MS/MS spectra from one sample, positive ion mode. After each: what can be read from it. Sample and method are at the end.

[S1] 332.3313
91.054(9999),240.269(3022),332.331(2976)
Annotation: [M]+ of C23H42N: Benzyl-dimethyl-tetradecylammonium, CCCCCCCCCCCCCC[N+](C)(C)Cc1ccccc1, or an isomer much like it. Class: Benzene and substituted derivatives. RT = 679 s.
Candidates for C23H42N [M]+, with the chance of each: Benzyl-dimethyl-tetradecylammonium, CCCCCCCCCCCCCC[N+](C)(C)Cc1ccccc1: 0.97 | something else: 0.03
Assigned peaks: 91.054: C7H7+ | 240.269: C16H34N+ loss of C7H8 | 332.331: C23H42N+ precursor

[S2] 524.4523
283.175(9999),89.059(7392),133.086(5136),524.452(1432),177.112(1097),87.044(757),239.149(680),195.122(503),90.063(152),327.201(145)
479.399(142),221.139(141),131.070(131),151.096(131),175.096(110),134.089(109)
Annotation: C28H62NO7+; most likely C28H58O7 as [M+NH4]+. No structure assigned. RT = 686 s.
Candidates for C28H58O7 [M+NH4]+, with the chance of each: CCCCCCCCCCCCCCCCOCCOCCOCCOCCOCCOCCO: 0.45 | CCCCCCCCCCCCCCC(C)OCCOCCOCCOCCOCCOCCO (in silico): 0.04 | something else: 0.51
Assigned peaks: 87.044: C4H7O2+ | 195.122: C8H19O5+ | 239.149: C10H23O6+ | 283.175: C12H27O7+ | 524.452: C28H62NO7+ precursor

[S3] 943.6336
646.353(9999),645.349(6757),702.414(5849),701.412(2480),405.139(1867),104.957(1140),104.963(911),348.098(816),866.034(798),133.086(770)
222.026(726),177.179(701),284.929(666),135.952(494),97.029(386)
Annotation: Not annotated. RT = 679 s

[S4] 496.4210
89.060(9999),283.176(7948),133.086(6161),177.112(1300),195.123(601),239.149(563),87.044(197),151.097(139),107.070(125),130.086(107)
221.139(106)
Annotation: C26H58NO7+; most likely C26H54O7 as [M+NH4]+. No structure assigned. RT = 682 s.
Candidates for C26H54O7 [M+NH4]+, with the chance of each: 3,6,9,12,15,18-Hexaoxadotriacontan-1-ol, CCCCCCCCCCCCCCOCCOCCOCCOCCOCCOCCO: 0.30 | CCCCCCCCCCCCC(C)OCCOCCOCCOCCOCCOCCO (in silico): 0.07 | something else: 0.63
Assigned peaks: 195.123: C8H19O5+ | 239.149: C10H23O6+ | 283.176: C12H27O7+

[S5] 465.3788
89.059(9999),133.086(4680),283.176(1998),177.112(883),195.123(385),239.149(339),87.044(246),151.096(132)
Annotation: C25H53O7+; most likely C25H52O7 as [M+H]+. No structure assigned. RT = 666 s.
Candidates for C25H52O7 [M+H]+, with the chance of each: CCCCCCCCCCCCCOCCOCCOCCOCCOCCOCCO: 0.18 | CCCCCCCCCCCC(C)OCCOCCOCCOCCOCCOCCO (in silico): 0.09 | something else: 0.73
Assigned peaks: 283.176: C12H27O7+ loss of C13H26

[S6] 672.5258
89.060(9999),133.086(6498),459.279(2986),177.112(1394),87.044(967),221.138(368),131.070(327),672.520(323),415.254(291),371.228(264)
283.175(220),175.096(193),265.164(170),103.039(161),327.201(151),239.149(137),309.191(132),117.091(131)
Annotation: C34H74NO11+; most likely C34H70O11 as [M+NH4]+. No structure assigned. RT = 672 s.
Candidates for C34H70O11 [M+NH4]+, with the chance of each: CCCCCCCCCCCCCCOCCOCCOCCOCCOCCOCCOCCOCCOCCOCCO: 0.28 | CCCCCCCCCCCCC(C)OCCOCCOCCOCCOCCOCCOCCOCCOCCOCCO (in silico): 0.05 | something else: 0.67
Assigned peaks: 87.044: C4H7O2+ | 89.060: C4H9O2+ | 459.279: C20H43O11+ | 672.520: C34H74NO11+ precursor

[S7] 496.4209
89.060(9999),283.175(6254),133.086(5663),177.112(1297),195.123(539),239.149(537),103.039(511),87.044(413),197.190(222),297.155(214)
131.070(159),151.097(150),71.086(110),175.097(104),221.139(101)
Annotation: C26H58NO7+; most likely C26H54O7 as [M+NH4]+. No structure assigned. RT = 672 s.
Candidates for C26H54O7 [M+NH4]+, with the chance of each: 3,6,9,12,15,18-Hexaoxadotriacontan-1-ol, CCCCCCCCCCCCCCOCCOCCOCCOCCOCCOCCO: 0.30 | CCCCCCCCCCCCC(C)OCCOCCOCCOCCOCCOCCO (in silico): 0.07 | something else: 0.63
Assigned peaks: 87.044: C4H7O2+ | 103.039: C4H7O3+ | 195.123: C8H19O5+ | 239.149: C10H23O6+ | 283.175: C12H27O7+

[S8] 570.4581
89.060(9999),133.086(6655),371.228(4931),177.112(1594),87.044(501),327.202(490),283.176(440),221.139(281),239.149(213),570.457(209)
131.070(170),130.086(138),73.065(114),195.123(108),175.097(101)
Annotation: C29H64NO9+; most likely C29H60O9 as [M+NH4]+. No structure assigned. Class: Organooxygen compounds. RT = 666 s.
Candidates for C29H60O9 [M+NH4]+, with the chance of each: CCCCCCCCCCCC(C)OCCOCCOCCOCCOCCOCCOCCOCCO: 0.26 | CCCCCCCCCCCCCOCCOCCOCCOCCOCCOCCOCCOCCO: 0.14 | CCCCCCCCCCC(CC)OCCOCCOCCOCCOCCOCCOCCOCCO (in silico): 0.04 | CCCCCCC(CCCCCC)OCCOCCOCCOCCOCCOCCOCCOCCO (in silico): 0.03 | something else: 0.53
Assigned peaks: 87.044: C4H7O2+ | 89.060: C4H9O2+ | 283.176: C12H27O7+ | 327.202: C14H31O8+ | 371.228: C16H35O9+ loss of C13H29N | 570.457: C29H64NO9+ precursor

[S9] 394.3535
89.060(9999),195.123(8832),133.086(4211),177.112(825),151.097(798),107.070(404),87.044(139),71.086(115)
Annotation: C21H48NO5+; most likely C21H44O5 as [M+NH4]+. No structure assigned. RT = 667 s.
Candidates for C21H44O5 [M+NH4]+, with the chance of each: 2-[2-[2-(2-tridecoxyethoxy)ethoxy]ethoxy]ethanol, CCCCCCCCCCCCCOCCOCCOCCOCCO: 0.13 | 2-[2-[2-(2-tridecan-7-yloxyethoxy)ethoxy]ethoxy]ethanol, CCCCCCC(CCCCCC)OCCOCCOCCOCCO: 0.06 | CCCCCCCCCCCC(C)OCCOCCOCCOCCO (in silico): 0.04 | something else: 0.77
Assigned peaks: 107.070: C4H11O3+ | 151.097: C6H15O4+ | 195.123: C8H19O5+ loss of C13H29N

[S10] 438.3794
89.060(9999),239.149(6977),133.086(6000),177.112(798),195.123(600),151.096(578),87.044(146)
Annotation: C23H52NO6+; most likely C23H48O6 as [M+NH4]+. No structure assigned. RT = 667 s.
Candidates for C23H48O6 [M+NH4]+, with the chance of each: 2-[2-[2-[2-(2-tridecoxyethoxy)ethoxy]ethoxy]ethoxy]ethanol, CCCCCCCCCCCCCOCCOCCOCCOCCOCCO: 0.13 | CCCCCCCCCCCC(C)OCCOCCOCCOCCOCCO (in silico): 0.08 | CCCCCCCC(CCCCC)OCCOCCOCCOCCOCCO: 0.03 | something else: 0.76
Assigned peaks: 151.096: C6H15O4+ | 195.123: C8H19O5+ | 239.149: C10H23O6+ loss of C13H29N

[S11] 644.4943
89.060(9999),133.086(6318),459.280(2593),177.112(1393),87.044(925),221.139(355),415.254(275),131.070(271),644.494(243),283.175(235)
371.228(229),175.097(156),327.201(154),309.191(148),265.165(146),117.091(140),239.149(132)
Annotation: Level 3: related to the [M+NH4]+ ion of Polidocanol, CCCCCCCCCCCCOCCOCCOCCOCCOCCOCCOCCOCCOCCO, with +C2H4O (+44.0262 Da). That gives C32H66O11 ([M+NH4]+). The formula is firmer than the structure. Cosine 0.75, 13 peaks. RT = 672 s.
Assigned peaks: 87.044: C4H7O2+ | 89.060: C4H9O2+ | 117.091: C6H13O2+ | 131.070: C6H11O3+ | 175.097: C8H15O4+ | 221.139: C10H21O5+ | 239.149: C10H23O6+ | 265.165: C12H25O6+ | 283.175: C12H27O7+ | 309.191: C14H29O7+ | 327.201: C14H31O8+ | 371.228: C16H35O9+ | 415.254: C18H39O10+ | 459.280: C20H43O11+ loss of C12H27N | 644.494: C32H70NO11+ precursor

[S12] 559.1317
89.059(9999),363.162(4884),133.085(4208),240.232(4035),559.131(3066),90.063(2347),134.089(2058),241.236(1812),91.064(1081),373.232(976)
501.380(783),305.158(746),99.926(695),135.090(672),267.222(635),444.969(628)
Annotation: Unknown. RT = 676 s

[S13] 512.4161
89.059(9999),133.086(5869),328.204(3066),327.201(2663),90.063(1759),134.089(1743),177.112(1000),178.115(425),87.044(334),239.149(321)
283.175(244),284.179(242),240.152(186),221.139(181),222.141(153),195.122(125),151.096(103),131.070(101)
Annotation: C26H58NO8+; most likely C26H54O8 as [M+NH4]+. No structure assigned. Class: Organooxygen compounds. RT = 670 s.
Candidates for C26H54O8 [M+NH4]+, with the chance of each: Dodecylheptaglycol, CCCCCCCCCCCCOCCOCCOCCOCCOCCOCCOCCO: 0.30 | CCCCCCCCCCC(C)OCCOCCOCCOCCOCCOCCOCCO (in silico): 0.05 | something else: 0.65
Assigned peaks: 89.059: C4H9O2+ | 327.201: C14H31O8+ loss of C12H27N

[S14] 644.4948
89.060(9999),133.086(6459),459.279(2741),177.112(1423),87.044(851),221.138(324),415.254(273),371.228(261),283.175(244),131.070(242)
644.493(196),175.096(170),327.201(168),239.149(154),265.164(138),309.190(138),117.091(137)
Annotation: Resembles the [M+NH4]+ spectrum of Polidocanol (CCCCCCCCCCCCOCCOCCOCCOCCOCCOCCOCCOCCOCCO, m/z 600.4681); the precursor differs by +C2H4O. Ion C32H70NO11+, neutral C32H66O11. The scaffold is a hypothesis. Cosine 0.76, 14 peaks. RT = 687 s.
Assigned peaks: 87.044: C4H7O2+ | 89.060: C4H9O2+ | 117.091: C6H13O2+ | 131.070: C6H11O3+ | 175.096: C8H15O4+ | 221.138: C10H21O5+ | 239.149: C10H23O6+ | 265.164: C12H25O6+ | 283.175: C12H27O7+ | 309.190: C14H29O7+ | 327.201: C14H31O8+ | 371.228: C16H35O9+ | 415.254: C18H39O10+ | 459.279: C20H43O11+ loss of C12H27N | 644.493: C32H70NO11+ precursor

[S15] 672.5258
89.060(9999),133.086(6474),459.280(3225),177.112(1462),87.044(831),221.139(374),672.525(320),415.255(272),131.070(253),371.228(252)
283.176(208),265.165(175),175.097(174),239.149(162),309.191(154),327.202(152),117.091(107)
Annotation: C34H74NO11+; most likely C34H70O11 as [M+NH4]+. No structure assigned. RT = 676 s.
Candidates for C34H70O11 [M+NH4]+, with the chance of each: CCCCCCCCCCCCCCOCCOCCOCCOCCOCCOCCOCCOCCOCCOCCO: 0.28 | CCCCCCCCCCCCC(C)OCCOCCOCCOCCOCCOCCOCCOCCOCCOCCO (in silico): 0.05 | something else: 0.67
Assigned peaks: 87.044: C4H7O2+ | 89.060: C4H9O2+ | 459.280: C20H43O11+ | 672.525: C34H74NO11+ precursor

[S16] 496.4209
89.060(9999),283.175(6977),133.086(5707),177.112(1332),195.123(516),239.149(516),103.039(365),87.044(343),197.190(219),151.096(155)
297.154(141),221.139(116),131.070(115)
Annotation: C26H58NO7+; most likely C26H54O7 as [M+NH4]+. No structure assigned. Class: Organooxygen compounds. RT = 677 s.
Candidates for C26H54O7 [M+NH4]+, with the chance of each: 3,6,9,12,15,18-Hexaoxadotriacontan-1-ol, CCCCCCCCCCCCCCOCCOCCOCCOCCOCCOCCO: 0.30 | CCCCCCCCCCCCC(C)OCCOCCOCCOCCOCCOCCO (in silico): 0.07 | something else: 0.63
Assigned peaks: 195.123: C8H19O5+ | 239.149: C10H23O6+ | 283.175: C12H27O7+

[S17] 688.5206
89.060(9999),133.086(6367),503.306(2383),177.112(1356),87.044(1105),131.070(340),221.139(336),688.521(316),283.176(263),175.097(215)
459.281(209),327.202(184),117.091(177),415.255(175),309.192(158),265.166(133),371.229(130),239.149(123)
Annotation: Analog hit: Polidocanol | CCCCCCCCCCCCOCCOCCOCCOCCOCCOCCOCCOCCOCCO | [M+NH4]+ | delta +88.0524 | +C4H8O2. So [M+NH4]+ of C34H70O12. The scaffold is a hypothesis. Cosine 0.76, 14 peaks. RT = 676 s.
Assigned peaks: 87.044: C4H7O2+ | 89.060: C4H9O2+ | 117.091: C6H13O2+ | 131.070: C6H11O3+ | 175.097: C8H15O4+ | 221.139: C10H21O5+ | 239.149: C10H23O6+ | 265.166: C12H25O6+ | 283.176: C12H27O7+ | 309.192: C14H29O7+ | 327.202: C14H31O8+ | 371.229: C16H35O9+ | 415.255: C18H39O10+ | 459.281: C20H43O11+ | 503.306: C22H47O12+ loss of C12H27N | 688.521: C34H74NO12+ precursor

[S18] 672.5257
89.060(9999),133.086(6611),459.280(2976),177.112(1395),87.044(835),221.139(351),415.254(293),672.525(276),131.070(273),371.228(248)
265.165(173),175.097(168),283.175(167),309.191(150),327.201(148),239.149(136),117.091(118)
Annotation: C34H74NO11+; most likely C34H70O11 as [M+NH4]+. No structure assigned. Class: Organooxygen compounds. RT = 680 s.
Candidates for C34H70O11 [M+NH4]+, with the chance of each: CCCCCCCCCCCCCCOCCOCCOCCOCCOCCOCCOCCOCCOCCOCCO: 0.28 | CCCCCCCCCCCCC(C)OCCOCCOCCOCCOCCOCCOCCOCCOCCOCCO (in silico): 0.05 | something else: 0.67
Assigned peaks: 87.044: C4H7O2+ | 89.060: C4H9O2+ | 459.280: C20H43O11+ | 672.525: C34H74NO11+ precursor

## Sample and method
MS platform: Orbitrap ID-X
Study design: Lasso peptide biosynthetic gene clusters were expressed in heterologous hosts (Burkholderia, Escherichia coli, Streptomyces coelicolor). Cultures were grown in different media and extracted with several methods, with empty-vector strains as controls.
Run type: blank
Method: Orbitrap ID-X LC-MS/MS
Title: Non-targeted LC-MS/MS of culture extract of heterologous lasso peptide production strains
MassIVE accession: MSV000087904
